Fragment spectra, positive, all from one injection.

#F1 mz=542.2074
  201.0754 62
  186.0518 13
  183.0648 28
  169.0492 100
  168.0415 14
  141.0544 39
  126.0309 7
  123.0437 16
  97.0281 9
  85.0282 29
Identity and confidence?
Likely formula C21H32O15 ([M+NH4]+, ion C21H36NO15+). CE 27.5.
Ranked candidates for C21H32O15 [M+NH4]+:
- COc1cc(OC2OC(CO)C(O)C(O)C2O)c(OC)c(OC)c1OC1OC(CO)C(O)C(O)C1O (in silico), p=13%
- COc1cc(OC)c(OC2OC(CO)C(O)C(O)C2O)c(OC)c1OC1OC(CO)C(O)C(O)C1O (in silico), p=3%
- something else, p=84%

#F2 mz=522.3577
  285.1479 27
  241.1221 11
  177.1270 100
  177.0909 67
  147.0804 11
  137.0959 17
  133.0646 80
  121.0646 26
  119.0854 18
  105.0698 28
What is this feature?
The ion is C33H48NO4+. Likely class: Benzene and substituted derivatives. CE 27.5.

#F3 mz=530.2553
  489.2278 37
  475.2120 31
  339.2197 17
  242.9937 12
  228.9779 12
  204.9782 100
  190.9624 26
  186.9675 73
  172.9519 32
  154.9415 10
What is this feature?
Unassigned. CE 27.5.

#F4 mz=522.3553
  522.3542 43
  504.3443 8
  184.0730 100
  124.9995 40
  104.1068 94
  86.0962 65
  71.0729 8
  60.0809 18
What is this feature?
Level 3: LPC 18:1 | C26H52NO7P | [M+H]+. CE 27.5.

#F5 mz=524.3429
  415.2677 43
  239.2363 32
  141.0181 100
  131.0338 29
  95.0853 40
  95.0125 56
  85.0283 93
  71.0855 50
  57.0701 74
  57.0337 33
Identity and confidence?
Likely formula C25H46O10 ([M+NH4]+, ion C25H50NO10+). CE 27.5.

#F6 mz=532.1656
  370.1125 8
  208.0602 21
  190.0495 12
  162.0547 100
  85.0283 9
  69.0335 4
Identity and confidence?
The ion is C22H30NO14+. CE 27.5.

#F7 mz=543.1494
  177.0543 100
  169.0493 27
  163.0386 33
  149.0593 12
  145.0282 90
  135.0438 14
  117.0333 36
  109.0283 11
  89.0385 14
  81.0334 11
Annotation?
The ion is C27H27O12+. CE 27.5.

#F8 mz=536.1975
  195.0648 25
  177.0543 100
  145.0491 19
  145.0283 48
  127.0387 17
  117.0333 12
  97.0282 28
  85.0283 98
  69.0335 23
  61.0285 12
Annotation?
The ion is C22H34NO14+. Likely class: Organooxygen compounds. CE 27.5.

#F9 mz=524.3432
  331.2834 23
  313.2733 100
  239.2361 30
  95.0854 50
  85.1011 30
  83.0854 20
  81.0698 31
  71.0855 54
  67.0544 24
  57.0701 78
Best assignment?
Likely formula C25H46O10 ([M+NH4]+, ion C25H50NO10+). CE 27.5.
Ranked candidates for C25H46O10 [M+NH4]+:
- CCCCCCCCCCCCCCCC(=O)OCC(O)COC1OC(C(=O)O)C(O)C(O)C1O (in silico), p=16%
- CCCCCCCCCCCCCCCC(=O)OCC(CO)OC1OC(C(=O)O)C(O)C(O)C1O (in silico), p=5%
- something else, p=79%

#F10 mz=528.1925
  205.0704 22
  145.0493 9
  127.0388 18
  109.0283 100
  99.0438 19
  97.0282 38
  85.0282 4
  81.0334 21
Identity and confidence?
The ion is C20H34NO15+. CE 27.5.

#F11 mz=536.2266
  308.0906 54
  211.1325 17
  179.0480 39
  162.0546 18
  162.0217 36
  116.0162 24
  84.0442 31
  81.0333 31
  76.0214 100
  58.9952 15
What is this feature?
Likely formula C22H37N3O10S ([M+H]+, ion C22H38N3O10S+). CE 27.5.

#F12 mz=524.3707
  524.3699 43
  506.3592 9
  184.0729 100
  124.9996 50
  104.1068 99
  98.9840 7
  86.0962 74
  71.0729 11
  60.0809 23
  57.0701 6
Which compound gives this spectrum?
Fragments are those of a lysophosphatidylcholine. Mass fits LPC 18:0, C26H54NO7P, as [M+H]+. CE 27.5.

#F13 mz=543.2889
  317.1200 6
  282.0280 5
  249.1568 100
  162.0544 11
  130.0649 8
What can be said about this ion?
No confident match or formula. CE 27.5.

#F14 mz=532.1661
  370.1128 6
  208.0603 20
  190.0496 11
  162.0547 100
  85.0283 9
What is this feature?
The ion is C22H30NO14+. CE 27.5.

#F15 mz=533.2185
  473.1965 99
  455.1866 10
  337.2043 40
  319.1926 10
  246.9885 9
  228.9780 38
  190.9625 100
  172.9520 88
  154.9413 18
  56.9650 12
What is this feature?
Not annotated. CE 27.5.

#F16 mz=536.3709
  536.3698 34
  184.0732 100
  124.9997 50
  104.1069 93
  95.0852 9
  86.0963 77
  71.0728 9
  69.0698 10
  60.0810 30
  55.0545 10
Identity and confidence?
Fragments are those of a lysophosphatidylcholine. Mass fits LPC 19:1, C27H54NO7P, as [M+H]+. CE 27.5.

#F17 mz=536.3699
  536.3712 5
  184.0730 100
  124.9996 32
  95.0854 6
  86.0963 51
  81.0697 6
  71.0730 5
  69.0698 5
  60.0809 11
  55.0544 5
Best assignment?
Lipid: LPC 19:1 (C27H54NO7P, [M+H]+). CE 27.5.

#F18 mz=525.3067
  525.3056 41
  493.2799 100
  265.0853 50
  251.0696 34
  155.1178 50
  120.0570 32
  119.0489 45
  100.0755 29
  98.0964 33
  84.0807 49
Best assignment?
Likely formula C29H40N4O5 ([M+H]+, ion C29H41N4O5+). CE 27.5.

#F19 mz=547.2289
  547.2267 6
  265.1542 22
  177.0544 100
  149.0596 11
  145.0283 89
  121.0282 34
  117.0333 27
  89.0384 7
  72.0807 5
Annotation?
The ion is C27H35N2O10+. CE 27.5.

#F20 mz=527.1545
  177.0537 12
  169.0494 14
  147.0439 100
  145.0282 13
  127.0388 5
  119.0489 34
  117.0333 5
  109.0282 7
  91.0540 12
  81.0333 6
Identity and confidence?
The ion is C27H27O11+. CE 27.5.

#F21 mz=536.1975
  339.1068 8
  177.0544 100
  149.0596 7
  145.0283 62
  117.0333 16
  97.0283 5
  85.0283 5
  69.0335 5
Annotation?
[M+NH4]+ of Arillatose B (C22H30O14); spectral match. COc1cc(C=CC(=O)OCC2OC(OC3(CO)OC(CO)C(O)C3O)C(O)C(O)C2O)ccc1O No standard was run, so an isomer is possible. CE 27.5.

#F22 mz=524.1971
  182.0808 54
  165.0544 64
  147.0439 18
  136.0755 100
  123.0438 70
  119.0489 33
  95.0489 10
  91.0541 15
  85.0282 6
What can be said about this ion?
The ion is best explained as C21H34NO14+. CE 27.5.

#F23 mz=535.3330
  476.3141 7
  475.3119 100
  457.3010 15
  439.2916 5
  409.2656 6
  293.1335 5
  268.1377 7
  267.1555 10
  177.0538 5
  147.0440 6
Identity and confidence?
Not annotated. CE 27.5.

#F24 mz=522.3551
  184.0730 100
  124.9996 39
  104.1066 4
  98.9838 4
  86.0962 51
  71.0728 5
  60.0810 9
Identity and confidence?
LPC 18:1, C26H52NO7P, [M+H]+; lysophosphatidylcholine by its class-specific fragments. CE 27.5.

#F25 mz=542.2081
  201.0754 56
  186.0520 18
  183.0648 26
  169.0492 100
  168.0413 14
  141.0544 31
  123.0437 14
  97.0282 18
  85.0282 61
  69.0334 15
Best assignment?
Likely formula C21H32O15 ([M+NH4]+, ion C21H36NO15+). CE 27.5.
Ranked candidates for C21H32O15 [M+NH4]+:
- COc1cc(OC2OC(CO)C(O)C(O)C2O)c(OC)c(OC)c1OC1OC(CO)C(O)C(O)C1O (in silico), p=13%
- COc1cc(OC)c(OC2OC(CO)C(O)C(O)C2O)c(OC)c1OC1OC(CO)C(O)C(O)C1O (in silico), p=3%
- something else, p=84%

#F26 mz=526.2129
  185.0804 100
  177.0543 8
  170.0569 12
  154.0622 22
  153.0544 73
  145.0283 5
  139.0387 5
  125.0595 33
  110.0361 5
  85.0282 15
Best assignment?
Likely formula C21H32O14 ([M+NH4]+, ion C21H36NO14+). CE 27.5.

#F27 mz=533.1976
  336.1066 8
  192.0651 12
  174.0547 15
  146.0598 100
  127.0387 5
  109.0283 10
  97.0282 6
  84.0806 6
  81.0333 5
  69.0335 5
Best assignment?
Likely formula C22H29NO13 ([M+NH4]+, ion C22H33N2O13+). CE 27.5.

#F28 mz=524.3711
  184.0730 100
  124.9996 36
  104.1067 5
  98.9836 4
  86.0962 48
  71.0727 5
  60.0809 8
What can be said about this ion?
lysophosphatidylcholine; LPC 18:0; C26H54NO7P; [M+H]+. CE 27.5.

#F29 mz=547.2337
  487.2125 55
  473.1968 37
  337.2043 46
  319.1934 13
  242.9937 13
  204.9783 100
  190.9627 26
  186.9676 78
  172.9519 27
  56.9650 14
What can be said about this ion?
Not annotated. CE 27.5.

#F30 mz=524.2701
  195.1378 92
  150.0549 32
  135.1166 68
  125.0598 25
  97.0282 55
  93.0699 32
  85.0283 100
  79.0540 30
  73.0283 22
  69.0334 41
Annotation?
The ion is best explained as C23H42NO12+. CE 27.5.

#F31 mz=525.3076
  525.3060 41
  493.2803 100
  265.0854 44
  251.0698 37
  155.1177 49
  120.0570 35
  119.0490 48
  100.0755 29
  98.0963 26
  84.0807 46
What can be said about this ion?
Likely formula C29H40N4O5 ([M+H]+, ion C29H41N4O5+). CE 27.5.

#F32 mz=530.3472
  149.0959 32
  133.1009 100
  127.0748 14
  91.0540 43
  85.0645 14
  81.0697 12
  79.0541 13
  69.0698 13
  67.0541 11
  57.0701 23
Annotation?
The ion is C31H48NO6+. CE 27.5.

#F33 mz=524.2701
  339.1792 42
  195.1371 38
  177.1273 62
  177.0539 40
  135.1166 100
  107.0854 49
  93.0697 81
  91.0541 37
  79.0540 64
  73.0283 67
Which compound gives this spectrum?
The ion is C23H42NO12+. CE 27.5.

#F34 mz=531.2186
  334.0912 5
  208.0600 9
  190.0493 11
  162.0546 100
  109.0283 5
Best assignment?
No annotation. CE 27.5.

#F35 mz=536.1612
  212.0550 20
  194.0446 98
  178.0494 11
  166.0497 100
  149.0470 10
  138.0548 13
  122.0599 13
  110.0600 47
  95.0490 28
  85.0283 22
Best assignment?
The ion is C21H30NO15+. Likely class: Benzoxazines. CE 27.5.

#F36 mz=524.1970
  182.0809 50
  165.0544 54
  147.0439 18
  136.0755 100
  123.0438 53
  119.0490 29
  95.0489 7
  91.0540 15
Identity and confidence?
Precursor ion composition C21H34NO14+; no structure assigned. CE 27.5.

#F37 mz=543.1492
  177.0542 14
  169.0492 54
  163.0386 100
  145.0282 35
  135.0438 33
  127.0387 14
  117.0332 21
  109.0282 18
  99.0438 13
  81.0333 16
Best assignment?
The ion is C27H27O12+. CE 27.5.

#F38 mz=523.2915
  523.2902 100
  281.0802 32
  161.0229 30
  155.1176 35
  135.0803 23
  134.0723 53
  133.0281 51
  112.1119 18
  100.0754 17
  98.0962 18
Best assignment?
Likely formula C29H38N4O5 ([M+H]+, ion C29H39N4O5+). CE 27.5.
Ranked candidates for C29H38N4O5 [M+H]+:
- Ephedradine B, COc1cc(C2Oc3ccc4cc3C2C(=O)N2CCCCNCCCNC4CC(O)=NCCC2)ccc1O, p=11%
- COc1cc2cc3c1OC(c1ccc(O)cc1)C3C(=O)N1CCCCNCCCNC2CC(=O)NCCC1, p=6%
- COc1ccc(C2Oc3c(O)cc4cc3C2C(=O)N2CCCCNCCCNC4CC(=O)NCCC2)cc1 (in silico), p=5%
- something else, p=78%

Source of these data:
Species named by the depositors: Zea mays
Acquired on: Q Exactive
Dataset: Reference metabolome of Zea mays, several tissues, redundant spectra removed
